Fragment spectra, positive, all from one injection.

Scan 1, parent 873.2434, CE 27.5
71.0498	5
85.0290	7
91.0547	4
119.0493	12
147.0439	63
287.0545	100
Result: camellikaempferoside A, CC1OC(OCC2OC(Oc3c(-c4ccc(O)cc4)oc4cc(O)cc(O)c4c3=O)C(OC(=O)C=Cc3ccc(O)cc3)C(OC3OCC(O)C(O)C3O)C2O)C(O)C(O)C1O or a close isomer (C41H44O21, [M+H]+).
Peaks:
  71.0498 = C4H7O+
  85.0290 = C4H5O2+
  91.0547 = C7H7+
  119.0493 = C8H7O+
  147.0439 = C9H7O2+
  287.0545 = C15H11O6+
Candidates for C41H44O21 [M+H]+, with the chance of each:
  camellikaempferoside A, CC1OC(OCC2OC(Oc3c(-c4ccc(O)cc4)oc4cc(O)cc(O)c4c3=O)C(OC(=O)C=Cc3ccc(O)cc3)C(OC3OCC(O)C(O)C3O)C2O)C(O)C(O)C1O, p=0.11
  CC1OC(Oc2cc(O)c3c(=O)c(OC4OCC(O)C(O)C4OC4OC(COC(=O)C=Cc5ccc(O)cc5)C(O)C(O)C4O)c(-c4ccc(O)cc4)oc3c2)C(O)C(O)C1O, p=0.09
  CC1OC(OC2C(Oc3c(-c4ccc(O)cc4)oc4cc(OC5OC(CO)C(O)C5O)cc(O)c4c3=O)OC(CO)C(O)C2OC(=O)C=Cc2ccc(O)cc2)C(O)C(O)C1O (in silico), p=0.07
  none of these, p=0.73

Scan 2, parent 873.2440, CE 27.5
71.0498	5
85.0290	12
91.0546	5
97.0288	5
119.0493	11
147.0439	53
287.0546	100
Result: The ion is C41H45O21+. Likely class: Flavonoids.
Peaks:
  71.0498 = C4H7O+
  85.0290 = C4H5O2+
  91.0546 = C7H7+
  97.0288 = C5H5O2+
  119.0493 = C8H7O+
  147.0439 = C9H7O2+
  287.0546 = C15H11O6+

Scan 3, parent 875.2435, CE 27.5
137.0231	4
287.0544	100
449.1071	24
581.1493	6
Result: C37H47O24+; most likely C37H46O24 as [M+H]+. No structure assigned. Likely class: Flavonoids.
Peaks:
  137.0231 = C7H5O3+
  287.0544 = C15H11O6+
  449.1071 = C21H21O11+
  581.1493 = C26H29O15+

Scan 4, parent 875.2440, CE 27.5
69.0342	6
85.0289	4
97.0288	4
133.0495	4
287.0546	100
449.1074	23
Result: The ion is C37H47O24+. Likely class: Flavonoids.
Peaks:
  69.0342 = C4H5O+
  85.0289 = C4H5O2+
  97.0288 = C5H5O2+
  133.0495 = C5H9O4+
  287.0546 = C15H11O6+
  449.1074 = C21H21O11+

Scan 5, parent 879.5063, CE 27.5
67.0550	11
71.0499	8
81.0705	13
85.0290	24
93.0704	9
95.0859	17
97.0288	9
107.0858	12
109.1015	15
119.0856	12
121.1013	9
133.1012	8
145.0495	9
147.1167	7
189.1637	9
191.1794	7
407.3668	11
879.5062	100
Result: C47H75O15+ fits the precursor and fragments; [M+H]+ of C47H74O15. Structure not assigned.
Peaks:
  67.0550 = C5H7+
  71.0499 = C4H7O+
  81.0705 = C6H9+
  85.0290 = C4H5O2+
  93.0704 = C7H9+
  95.0859 = C7H11+
  97.0288 = C5H5O2+
  107.0858 = C8H11+
  109.1015 = C8H13+
  119.0856 = C9H11+
  121.1013 = C9H13+
  133.1012 = C10H13+
  145.0495 = C6H9O4+
  147.1167 = C11H15+
  189.1637 = C14H21+
  191.1794 = C14H23+
  407.3668 = C30H47+
  879.5062 = C47H75O15+ precursor

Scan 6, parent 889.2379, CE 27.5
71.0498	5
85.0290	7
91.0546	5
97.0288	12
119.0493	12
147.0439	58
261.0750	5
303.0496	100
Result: The ion is C41H45O22+.
Peaks:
  71.0498 = C4H7O+
  85.0290 = C4H5O2+
  91.0546 = C7H7+
  97.0288 = C5H5O2+
  119.0493 = C8H7O+
  147.0439 = C9H7O2+
  261.0750 = C14H13O5+
  303.0496 = C15H11O7+

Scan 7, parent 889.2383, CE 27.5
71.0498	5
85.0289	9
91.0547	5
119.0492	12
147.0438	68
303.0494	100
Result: The ion is C41H45O22+.
Peaks:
  71.0498 = C4H7O+
  85.0289 = C4H5O2+
  91.0547 = C7H7+
  119.0492 = C8H7O+
  147.0438 = C9H7O2+
  303.0494 = C15H11O7+

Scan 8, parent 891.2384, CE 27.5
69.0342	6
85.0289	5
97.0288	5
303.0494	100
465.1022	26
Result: The ion is C37H47O25+.
Peaks:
  69.0342 = C4H5O+
  85.0289 = C4H5O2+
  97.0288 = C5H5O2+
  303.0494 = C15H11O7+
  465.1022 = C21H21O12+

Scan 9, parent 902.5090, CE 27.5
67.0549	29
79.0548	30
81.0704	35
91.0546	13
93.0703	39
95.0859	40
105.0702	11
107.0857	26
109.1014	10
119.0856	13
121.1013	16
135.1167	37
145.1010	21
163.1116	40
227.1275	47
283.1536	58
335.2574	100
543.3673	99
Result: C45H76NO17+; most likely C45H72O17 as [M+NH4]+. No structure assigned.
Peaks:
  67.0549 = C5H7+
  79.0548 = C6H7+
  81.0704 = C6H9+
  91.0546 = C7H7+
  93.0703 = C7H9+
  95.0859 = C7H11+
  105.0702 = C8H9+
  107.0857 = C8H11+
  109.1014 = C8H13+
  119.0856 = C9H11+
  121.1013 = C9H13+
  135.1167 = C10H15+
  145.1010 = C11H13+
  163.1116 = C11H15O+
  227.1275 = C12H19O4+
  283.1536 = C15H23O5+
  335.2574 = C21H35O3+
  543.3673 = C33H51O6+

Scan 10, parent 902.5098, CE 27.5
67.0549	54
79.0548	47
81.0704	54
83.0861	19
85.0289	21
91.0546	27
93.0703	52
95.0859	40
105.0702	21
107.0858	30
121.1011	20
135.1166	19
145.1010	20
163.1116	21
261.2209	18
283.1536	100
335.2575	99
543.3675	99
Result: C45H76NO17+; most likely C45H72O17 as [M+NH4]+. No structure assigned.
Peaks:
  67.0549 = C5H7+
  79.0548 = C6H7+
  81.0704 = C6H9+
  83.0861 = C6H11+
  85.0289 = C4H5O2+
  91.0546 = C7H7+
  93.0703 = C7H9+
  95.0859 = C7H11+
  105.0702 = C8H9+
  107.0858 = C8H11+
  121.1011 = C9H13+
  135.1166 = C10H15+
  145.1010 = C11H13+
  163.1116 = C11H15O+
  261.2209 = C18H29O+
  283.1536 = C15H23O5+
  335.2575 = C21H35O3+
  543.3675 = C33H51O6+

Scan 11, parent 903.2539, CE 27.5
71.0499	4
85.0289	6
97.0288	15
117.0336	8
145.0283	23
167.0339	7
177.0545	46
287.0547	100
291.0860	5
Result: The ion is C42H47O22+.
Peaks:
  71.0499 = C4H7O+
  85.0289 = C4H5O2+
  97.0288 = C5H5O2+
  117.0336 = C8H5O+
  145.0283 = C9H5O2+
  167.0339 = C8H7O4+
  177.0545 = C10H9O3+
  287.0547 = C15H11O6+
  291.0860 = C15H15O6+

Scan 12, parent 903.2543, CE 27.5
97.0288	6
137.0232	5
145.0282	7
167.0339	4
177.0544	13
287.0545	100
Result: The ion is C42H47O22+.
Peaks:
  97.0288 = C5H5O2+
  137.0232 = C7H5O3+
  145.0282 = C9H5O2+
  167.0339 = C8H7O4+
  177.0544 = C10H9O3+
  287.0545 = C15H11O6+

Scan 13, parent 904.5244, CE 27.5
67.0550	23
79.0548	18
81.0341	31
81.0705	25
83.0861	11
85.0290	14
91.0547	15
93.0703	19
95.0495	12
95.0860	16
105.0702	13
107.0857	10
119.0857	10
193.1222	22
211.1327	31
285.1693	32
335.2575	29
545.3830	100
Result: C45H78NO17+; most likely C45H74O17 as [M+NH4]+. No structure assigned.
Peaks:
  67.0550 = C5H7+
  79.0548 = C6H7+
  81.0341 = C5H5O+
  81.0705 = C6H9+
  83.0861 = C6H11+
  85.0290 = C4H5O2+
  91.0547 = C7H7+
  93.0703 = C7H9+
  95.0495 = C6H7O+
  95.0860 = C7H11+
  105.0702 = C8H9+
  107.0857 = C8H11+
  119.0857 = C9H11+
  193.1222 = C12H17O2+
  211.1327 = C12H19O3+
  285.1693 = C15H25O5+
  335.2575 = C21H35O3+
  545.3830 = C33H53O6+

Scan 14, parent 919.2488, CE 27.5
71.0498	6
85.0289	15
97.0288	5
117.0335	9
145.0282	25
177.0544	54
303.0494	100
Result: The ion is C42H47O23+.
Peaks:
  71.0498 = C4H7O+
  85.0289 = C4H5O2+
  97.0288 = C5H5O2+
  117.0335 = C8H5O+
  145.0282 = C9H5O2+
  177.0544 = C10H9O3+
  303.0494 = C15H11O7+

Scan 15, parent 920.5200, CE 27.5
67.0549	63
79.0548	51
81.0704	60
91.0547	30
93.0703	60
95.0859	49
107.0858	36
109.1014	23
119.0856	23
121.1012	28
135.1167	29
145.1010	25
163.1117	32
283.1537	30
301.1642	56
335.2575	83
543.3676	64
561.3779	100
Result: C45H78NO18+; most likely C45H74O18 as [M+NH4]+. No structure assigned.
Peaks:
  67.0549 = C5H7+
  79.0548 = C6H7+
  81.0704 = C6H9+
  91.0547 = C7H7+
  93.0703 = C7H9+
  95.0859 = C7H11+
  107.0858 = C8H11+
  109.1014 = C8H13+
  119.0856 = C9H11+
  121.1012 = C9H13+
  135.1167 = C10H15+
  145.1010 = C11H13+
  163.1117 = C11H15O+
  283.1537 = C15H23O5+
  301.1642 = C15H25O6+
  335.2575 = C21H35O3+
  543.3676 = C33H51O6+
  561.3779 = C33H53O7+

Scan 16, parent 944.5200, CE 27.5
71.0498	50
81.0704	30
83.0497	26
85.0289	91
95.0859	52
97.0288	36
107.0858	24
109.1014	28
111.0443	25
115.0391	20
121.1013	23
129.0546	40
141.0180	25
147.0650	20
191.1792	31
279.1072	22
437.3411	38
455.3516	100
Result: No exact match. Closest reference: a known compound, CC1OC(OC2C(O)C(C(=O)O)OC(OC3CCC4(C)C(CCC5(C)C4C=CC4=C6CC(C)(C)CC(O)C6(C)CCC45C)C3(C)C)C2OC2OCC(O)C(O)C2O)C(O)C(O)C1O ([M+NH4]+ 912.5315), shifted by +31.9898 (+O2). Formula C47H74O18, [M+NH4]+. Most simply two more oxygens, position undetermined. The link is tentative.
Peaks:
  71.0498 = C4H7O+
  81.0704 = C6H9+
  85.0289 = C4H5O2+
  95.0859 = C7H11+
  97.0288 = C5H5O2+
  107.0858 = C8H11+
  109.1014 = C8H13+
  111.0443 = C6H7O2+
  115.0391 = C5H7O3+
  121.1013 = C9H13+
  129.0546 = C6H9O3+
  147.0650 = C6H11O4+
  191.1792 = C14H23+
  279.1072 = C11H19O8+
  437.3411 = C30H45O2+
  455.3516 = C30H47O3+

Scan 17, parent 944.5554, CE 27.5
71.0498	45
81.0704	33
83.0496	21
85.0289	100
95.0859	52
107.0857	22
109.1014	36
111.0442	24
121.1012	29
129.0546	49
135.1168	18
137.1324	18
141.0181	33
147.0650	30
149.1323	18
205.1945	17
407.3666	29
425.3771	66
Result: C48H78O17, [M+NH4]+: CC1OC(OC2C(OC3C(OC4CCC5(C)C(CCC6(C)C5CC=C5C7CC(C)(C)CC(O)C7(C)CCC56C)C4(C)C)OC(C(=O)O)C(O)C3O)OC(CO)C(O)C2O)C(O)C(O)C1O or an isomer (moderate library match).
Peaks:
  71.0498 = C4H7O+
  81.0704 = C6H9+
  83.0496 = C5H7O+
  85.0289 = C4H5O2+
  95.0859 = C7H11+
  107.0857 = C8H11+
  109.1014 = C8H13+
  111.0442 = C6H7O2+
  121.1012 = C9H13+
  129.0546 = C6H9O3+
  135.1168 = C10H15+
  137.1324 = C10H17+
  141.0181 = C6H5O4+
  147.0650 = C6H11O4+
  149.1323 = C11H17+
  205.1945 = C15H25+
  407.3666 = C30H47+
  425.3771 = C30H49O+

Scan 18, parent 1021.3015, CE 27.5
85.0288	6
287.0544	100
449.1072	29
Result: The ion is C43H57O28+. Likely class: Flavonoids.
Peaks:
  85.0288 = C4H5O2+
  287.0544 = C15H11O6+
  449.1072 = C21H21O11+

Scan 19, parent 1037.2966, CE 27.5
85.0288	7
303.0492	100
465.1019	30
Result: The ion is C43H57O29+. Likely class: Flavonoids.
Peaks:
  85.0288 = C4H5O2+
  303.0492 = C15H11O7+
  465.1019 = C21H21O12+
